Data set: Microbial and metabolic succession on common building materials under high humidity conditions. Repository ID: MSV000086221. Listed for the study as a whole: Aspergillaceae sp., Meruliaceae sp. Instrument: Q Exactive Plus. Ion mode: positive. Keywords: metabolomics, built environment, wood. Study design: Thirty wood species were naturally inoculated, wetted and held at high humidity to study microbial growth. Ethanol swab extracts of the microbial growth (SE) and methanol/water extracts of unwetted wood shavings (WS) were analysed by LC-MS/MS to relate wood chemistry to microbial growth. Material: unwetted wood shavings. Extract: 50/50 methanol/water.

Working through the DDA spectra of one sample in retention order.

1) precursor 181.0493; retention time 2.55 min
55.9345=0.04
79.0540=0.09 [C6H7+]
91.0540=0.09 [C7H7+]
93.0699=0.03
96.9717=0.08
99.9353=0.03
105.0335=0.09 [C7H5O+]
105.9347=0.07
107.0494=0.18 [C7H7O+]
111.9681=0.16
112.9669=0.03
114.9559=0.03
119.0491=0.18 [C8H7O+]
121.0645=0.02
123.0439=0.07 [C7H7O2+]
125.0597=0.07 [C7H9O2+]
131.0492=0.08
135.0438=0.28 [C8H7O2+]
135.0807=0.02
135.1164=0.03
135.9459=0.03
137.0596=1.00 [C8H9O2+]
138.0630=0.04
139.9632=0.03
140.9615=0.07
145.9295=0.17
149.0232=0.15 [C8H5O3+]
151.0753=0.17
153.0180=0.03
153.0544=0.12 [C8H9O3+]
163.0388=0.08 [C9H7O3+]
163.0753=0.08
163.1478=0.03
163.9405=0.15
165.0918=0.03
181.0495=0.18 [C9H9O4+ precursor]
Which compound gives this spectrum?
Composition C9H9O4+; not identified further. Possibly formed in the source. (p = 1.00)

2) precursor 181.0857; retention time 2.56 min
55.9346=0.04
91.0542=0.07 [C7H7+]
95.9733=0.04
96.9717=0.12
98.9610=0.03
105.0332=0.04
105.9347=0.03
107.0490=0.11 [C7H7O+]
111.9680=0.23
112.9668=0.08
116.9511=0.04
117.9350=0.02
118.9428=0.03
119.0489=0.20 [C8H7O+]
121.0647=0.04
123.0439=0.03
123.0805=0.02
125.0595=0.08 [C7H9O2+]
131.0489=0.04
135.0434=0.18 [C8H7O2+]
137.0595=1.00 [C8H9O2+]
139.9634=0.08
140.9513=0.03
140.9614=0.11
145.9294=0.16
149.0231=0.14
151.0750=0.26 [C9H11O2+]
153.0191=0.02
153.0542=0.09 [C8H9O3+]
163.0385=0.04
163.0749=0.08 [C10H11O2+]
163.1115=0.03
163.1481=0.02
163.9406=0.10
165.0912=0.04
181.0855=0.04 [C10H13O3+ precursor]
Best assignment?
Composition C10H13O3+; not identified further. (p = 1.00).
Structure candidates for C10H12O3 [M+H]+, most likely first: Coniferyl alcohol, COc1cc(C=CCO)ccc1O: 11%; none of these: 89%

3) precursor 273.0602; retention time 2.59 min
107.0490=0.01
123.0438=0.06 [C7H7O2+]
135.0439=0.22 [C8H7O2+]
136.0472=0.01
147.0438=0.02
153.0539=0.02
163.0387=1.00 [C9H7O3+]
164.0415=0.06
191.0337=0.23 [C10H7O4+]
192.0372=0.02
193.0495=0.03
209.0441=0.05 [C10H9O5+]
Which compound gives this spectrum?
Composition C11H13O8+; not identified further. Likely class: Phenylpropanoic acids. (p = 0.99)

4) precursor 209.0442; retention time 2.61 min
59.0493=0.07
73.0648=0.01
79.0543=0.01
84.9596=0.09
89.0597=0.05
103.0754=0.02
105.0050=0.01
111.0081=0.01
121.0296=0.01
121.0645=0.02
123.0446=0.01
125.9861=0.01
129.0183=0.05 [C5H5O4+]
135.0440=0.26 [C8H7O2+]
139.0024=0.02
142.0687=0.01
145.0285=0.04 [C9H5O2+]
149.0597=0.02
151.0753=0.05
163.0387=1.00 [C9H7O3+]
164.0424=0.06
177.0179=0.01
177.0548=0.02
181.0876=0.01
191.0335=0.20 [C10H7O4+]
209.0435=0.02 [C10H9O5+ precursor]
What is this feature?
Composition C10H9O5+; not identified further. (p = 0.99)

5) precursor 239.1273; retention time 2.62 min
51.9777=0.05
57.0252=0.04
59.0493=0.28 [C3H7O+]
73.0282=0.09 [C3H5O2+]
81.0334=0.05 [C5H5O+]
91.0542=0.05 [C7H7+]
97.0285=0.07 [C5H5O2+]
105.0333=1.00 [C7H5O+]
123.0444=0.07 [C7H7O2+]
132.9940=0.07
133.0861=0.09 [C6H13O3+]
149.0583=0.05
163.0751=0.83 [C10H11O2+]
194.0662=0.52
Annotation?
Likely formula C13H18O4 ([M+H]+, ion C13H19O4+). (p = 0.94).
Structure candidates for C13H18O4 [M+H]+, most likely first: 2-[2-(2-methoxyethoxy)ethoxy]-1-phenylethanone, COCCOCCOCC(=O)c1ccccc1: 14%; 1-(2-hydroxypropoxy)propan-2-yl benzoate, CC(O)COCC(C)OC(=O)c1ccccc1: 9%; none of these: 77%

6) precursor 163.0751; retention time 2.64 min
55.0544=0.06 [C4H7+]
55.9346=0.02
57.0702=0.09
61.9448=0.01
72.9371=0.01
75.0257=0.01
75.0438=0.02
79.0540=0.06 [C6H7+]
84.9595=0.13
89.0596=0.09
98.9615=0.01
100.9566=0.06
100.9669=0.03
101.9648=0.01
105.0334=0.27 [C7H5O+]
105.9349=0.01
107.0491=0.11 [C7H7O+]
114.9562=0.03
115.9540=0.01
115.9639=0.01
116.9517=0.05
116.9621=0.01
117.0699=0.03
117.9594=0.03
118.9424=0.02
121.0647=0.10 [C8H9O+]
121.9568=0.01
131.0494=0.02
135.0439=1.00 [C8H7O2+]
136.0475=0.07
145.0286=0.02
145.0646=0.08 [C10H9O+]
163.0750=0.30 [C10H11O2+ precursor]
Which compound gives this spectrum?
Composition C10H11O2+; not identified further. (p = 1.00)

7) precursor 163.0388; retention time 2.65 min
55.0544=0.03
55.9345=0.01
57.0699=0.07
73.0283=0.01
75.0257=0.01
75.0439=0.03
77.0386=0.01
79.0541=0.03
81.0697=0.01
84.9596=0.24
89.0598=0.17
95.0853=0.01
99.9692=0.01
100.9668=0.01
101.9644=0.02
105.0335=0.30 [C7H5O+]
105.9345=0.01
107.0493=0.12 [C7H7O+]
107.0704=0.01
114.9562=0.06
115.9642=0.02
116.9513=0.09
117.0330=0.02
117.0700=0.02
117.9594=0.02
119.9747=0.01
121.0648=0.11
121.9574=0.02
125.9863=0.01
134.0670=0.01
135.0440=1.00 [C8H7O2+]
136.0474=0.06
145.0648=0.09
163.0389=0.56 [C9H7O3+ precursor]
What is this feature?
Composition C9H7O3+; not identified further. (p = 1.00)

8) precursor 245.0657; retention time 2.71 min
86.0964=0.12
95.0490=0.01
107.0487=0.02
111.0439=0.05 [C6H7O2+]
137.0593=0.02
139.0390=0.07 [C7H7O3+]
153.0544=1.00 [C8H9O3+]
154.0582=0.02
163.0394=0.03
181.0493=0.42 [C9H9O4+]
199.0599=0.11 [C9H11O5+]
213.0778=0.02
224.8246=0.01
227.1408=0.02
231.0893=0.03
What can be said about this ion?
Formula only (level 4): C10H12O7, [M+H]+.

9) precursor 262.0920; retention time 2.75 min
68.9164=0.05
129.8443=0.06
137.0613=0.05
153.0544=1.00 [C8H9O3+]
181.0494=0.42 [C9H9O4+]
199.0598=0.60 [C9H11O5+]
227.0551=0.24 [C10H11O6+]
242.8525=0.06
244.0970=0.13
245.0645=0.06 [C10H13O7+]
What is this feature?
Composition C10H16NO7+; not identified further. (p = 1.00)

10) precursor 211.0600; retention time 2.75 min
56.8918=0.02
91.0539=0.03
93.0695=0.06 [C7H9+]
95.0488=0.22 [C6H7O+]
105.0330=0.27 [C7H5O+]
107.0492=0.03
109.0646=0.04
121.0288=0.06 [C7H5O2+]
121.0648=0.15 [C8H9O+]
123.0437=0.28 [C7H7O2+]
123.1169=0.03
125.0595=0.06 [C7H9O2+]
129.0180=0.05 [C5H5O4+]
137.0596=1.00 [C8H9O2+]
139.0021=0.04
140.0467=0.06
147.0436=0.06 [C9H7O2+]
148.9860=0.03
149.0235=0.04 [C8H5O3+]
149.0596=0.72 [C9H9O2+]
151.0394=0.13 [C8H7O3+]
151.0753=0.19
153.0544=1.00 [C8H9O3+]
164.0436=0.04
165.0541=0.03
167.0700=0.60 [C9H11O3+]
179.0334=0.35 [C9H7O4+]
179.0701=0.04
181.0497=0.15 [C9H9O4+]
181.0865=0.16
182.1069=0.03
183.0654=0.15 [C9H11O4+]
193.0499=0.07 [C10H9O4+]
193.0860=0.03
211.0594=0.30 [C10H11O5+ precursor]
What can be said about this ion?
Composition C10H11O5+; not identified further. (p = 0.99)

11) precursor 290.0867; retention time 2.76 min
119.0488=0.02
135.0437=0.11 [C8H7O2+]
137.0596=0.11 [C8H9O2+]
147.0438=0.10 [C9H7O2+]
153.0547=0.02
163.0387=1.00 [C9H7O3+]
164.0423=0.05
179.0704=0.04
181.0494=0.02
191.0336=0.22 [C10H7O4+]
192.0372=0.01
193.0489=0.04 [C10H9O4+]
209.0442=0.20 [C10H9O5+]
210.0477=0.02
255.0494=0.01
257.0685=0.02
275.0788=0.02
Annotation?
Composition C11H16NO8+; not identified further. (p = 1.00)

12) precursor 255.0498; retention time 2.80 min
78.9439=0.02
82.8885=0.02
119.0488=0.15 [C8H7O+]
135.0442=0.12 [C8H7O2+]
137.0594=0.41 [C8H9O2+]
147.0441=0.31 [C9H7O2+]
163.0385=0.27 [C9H7O3+]
179.0706=0.03
191.0337=1.00 [C10H7O4+]
193.0497=0.21 [C10H9O4+]
195.9118=0.10
209.0448=0.30 [C10H9O5+]
213.9228=0.14
214.2165=0.10
218.8904=0.03
What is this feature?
Likely formula C11H10O7 ([M+H]+, ion C11H11O7+). (p = 0.80)

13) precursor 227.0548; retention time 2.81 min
55.9345=0.07
96.9605=0.04
98.9608=0.05
99.9687=0.04
100.9563=0.03
101.9643=0.04
105.9343=0.08
113.9638=0.04
114.9561=0.17
115.9637=0.08
116.9520=0.04
117.9344=0.03
117.9604=0.03
117.9793=0.06
121.1014=0.04
123.0439=0.17 [C7H7O2+]
128.9505=0.19
135.0440=0.36 [C8H7O2+]
135.9447=0.04
139.0390=0.06 [C7H7O3+]
139.9871=0.06
143.9585=0.06
145.9294=0.32
145.9543=0.07
149.0587=0.03
153.0546=0.07 [C8H9O3+]
153.1277=0.03
163.0387=1.00 [C9H7O3+]
163.9398=0.31
167.0698=0.05
181.0487=0.04 [C9H9O4+]
186.9551=0.05
Annotation?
Likely formula C10H10O6 ([M+H]+, ion C10H11O6+). (p = 0.96).
Structure candidates for C10H10O6 [M+H]+, most likely first: Prephenate, O=C(O)C(=O)CC1(C(=O)O)C=CC(O)C=C1: 17%; none of these: 83%

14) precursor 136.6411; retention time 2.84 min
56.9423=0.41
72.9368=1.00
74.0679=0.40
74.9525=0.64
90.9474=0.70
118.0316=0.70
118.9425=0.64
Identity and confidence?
Unassigned.

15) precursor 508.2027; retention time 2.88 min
57.0336=0.06 [C3H5O+]
69.0334=1.00 [C4H5O+]
85.0282=0.41 [C4H5O2+]
87.0439=0.52 [C4H7O2+]
97.0283=0.68 [C5H5O2+]
104.9320=0.06
115.0388=0.61 [C5H7O3+]
119.0490=0.08 [C8H7O+]
133.0495=0.13 [C5H9O4+]
135.0441=0.07 [C8H7O2+]
137.0595=0.33 [C8H9O2+]
147.0436=0.83 [C9H7O2+]
150.0752=0.19 [C5H12NO4+]
151.0389=0.25 [C8H7O3+]
151.0760=0.07
152.1375=0.07
163.0743=0.09 [C10H11O2+]
167.0704=0.36 [C9H11O3+]
168.8090=0.06
175.0759=0.07 [C11H11O2+]
179.0699=0.99 [C10H11O3+]
191.0705=0.31 [C11H11O3+]
197.8528=0.07
217.0853=0.08 [C13H13O3+]
Identity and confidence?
Likely formula C21H30O13 ([M+NH4]+, ion C21H34NO13+). (p = 0.99)

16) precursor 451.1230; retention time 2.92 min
69.9862=0.05
85.0281=0.06 [C4H5O2+]
97.0281=0.05 [C5H5O2+]
115.9248=0.04
123.0436=0.10 [C7H7O2+]
137.0230=0.43 [C7H5O3+]
149.0231=0.08 [C8H5O3+]
175.0391=0.07 [C10H7O3+]
179.0334=0.91 [C9H7O4+]
203.0332=0.43 [C11H7O4+]
233.0439=1.00 [C12H9O5+]
239.0698=0.31 [C15H11O3+]
245.0436=0.43 [C13H9O5+]
255.0650=0.45 [C15H11O4+]
257.0796=0.11 [C15H13O4+]
263.0545=0.11 [C13H11O6+]
267.0645=0.26 [C16H11O4+]
281.0805=0.10 [C17H13O4+]
285.0749=0.33 [C16H13O5+]
291.9597=0.05
299.0755=0.10 [C13H15O8+]
309.0752=0.31 [C18H13O5+]
313.0718=0.08
444.2258=0.06
What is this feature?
Ion formula probably C21H23O11+. (p = 0.82)

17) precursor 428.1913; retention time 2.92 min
105.0697=0.01
119.0490=0.02
125.0600=0.01
131.0488=0.02
133.0647=0.05 [C9H9O+]
137.0595=1.00 [C8H9O2+]
138.0633=0.02
147.0439=0.09 [C9H7O2+]
149.0594=0.06 [C9H9O2+]
151.0756=0.02
153.0541=0.07 [C8H9O3+]
161.0593=0.17 [C10H9O2+]
162.0674=0.10 [C10H10O2+•]
175.0751=0.01
177.0539=0.02
179.0706=0.04 [C10H11O3+]
191.0703=0.05 [C11H11O3+]
203.0699=0.36 [C12H11O3+]
204.0738=0.02
209.0805=0.02
221.0801=0.10 [C12H13O4+]
233.0807=0.04 [C13H13O4+]
247.1293=0.01
253.0848=0.01
265.0864=0.02
271.0955=0.02
277.0865=0.04
285.1120=0.04 [C17H17O4+]
294.0894=0.01
297.1112=0.06 [C18H17O4+]
309.1103=0.06 [C19H17O4+]
325.1058=0.02
343.1165=0.07 [C19H19O6+]
Best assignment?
Likely formula C20H26O9 ([M+NH4]+, ion C20H30NO9+). (p = 0.99).
Structure candidates for C20H26O9 [M+NH4]+, most likely first: COc1cc(C(O)C(CO)Oc2ccc(C(O)C(O)CO)cc2OC)ccc1O: 49%; none of these: 51%

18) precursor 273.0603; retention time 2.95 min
72.0378=0.02
123.0439=0.08 [C7H7O2+]
131.0497=0.02
135.0435=0.20 [C8H7O2+]
137.0597=0.28 [C8H9O2+]
139.0389=0.02
148.0354=0.02
150.9261=0.02
153.0544=0.04
163.0388=1.00 [C9H7O3+]
163.0754=0.09
164.0420=0.04
191.0331=0.20 [C10H7O4+]
193.0495=0.02
209.0444=0.04 [C10H9O5+]
Identity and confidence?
Composition C11H13O8+; not identified further. (p = 0.99)
